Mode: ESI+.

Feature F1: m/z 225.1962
100.1123 / 999 [C6H14N+ from *NC1CCCCC1], 143.1180 / 529 [C7H15N2O+ from *NC(=O)NC1CCCCC1], 83.0863 / 490 [C6H11+ from *C1CCCCC1], 225.1980 / 335 [C13H25N2O+ precursor], 105.0344 / 249 [C7H5O+], 110.0942 / 52, 69.0894 / 50
ID: [M+H]+ of C13H24N2O: Dicyclohexylurea, O=C(NC1CCCCC1)NC1CCCCC1. Class: Organic carbonic acids and derivatives. Confidence 0.96. Retention time: 573 s.
Chance of each structure for C13H24N2O [M+H]+: 0.96 Dicyclohexylurea, O=C(NC1CCCCC1)NC1CCCCC1 | 0.04 not listed

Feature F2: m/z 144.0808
144.0810 / 999 [C10H10N+ precursor], 117.0702 / 243 [C9H9+ (HCN lost)], 127.0546 / 219 [C10H7+ (NH3 lost)], 84.9604 / 161, 115.0547 / 62 [C9H7+ (CH3N lost)], 116.0628 / 57 [C9H8+•], 116.9730 / 48, 128.0627 / 47 [C10H8+•], 81.0772 / 37, 111.9167 / 30
ID: Ion formula C10H10N+; adduct and structure open. Confidence 1.00. Retention time: 574 s.

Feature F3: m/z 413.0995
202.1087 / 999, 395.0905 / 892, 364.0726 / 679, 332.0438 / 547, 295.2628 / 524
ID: Unassigned. Retention time: 577 s.

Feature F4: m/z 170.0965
93.0575 / 999 [C6H7N+•], 92.0497 / 530 [C6H6N+ (C6H6 lost)], 170.0966 / 464 [C12H12N+ precursor], 168.0809 / 179, 106.9442 / 79, 153.0711 / 74 [C12H9+ (NH3 lost)]
ID: Ion formula C12H12N+; adduct and structure open. Class: Benzene and substituted derivatives. Confidence 1.00. Retention time: 580 s.

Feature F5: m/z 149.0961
133.0651 / 999 [C9H9O+ (CH4 lost)], 105.0703 / 821 [C8H9+ (C2H4O lost)], 149.0964 / 445 [C10H13O+ precursor], 119.0858 / 224 [C9H11+ (CH2O lost)], 103.0545 / 182 [C8H7+ (C2H6O lost)], 106.0779 / 125 [C8H10+•], 123.0807 / 81 [C8H11O+ (C2H2 lost)], 134.0729 / 49, 121.0287 / 46, 121.1014 / 45 [C9H13+ (CO lost)]
ID: Ion formula C10H13O+; adduct and structure open. Confidence 1.00. Retention time: 584 s.

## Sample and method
Acquired on: Thermo Fusion
Run type: standard
Material: metabolite standards
Study: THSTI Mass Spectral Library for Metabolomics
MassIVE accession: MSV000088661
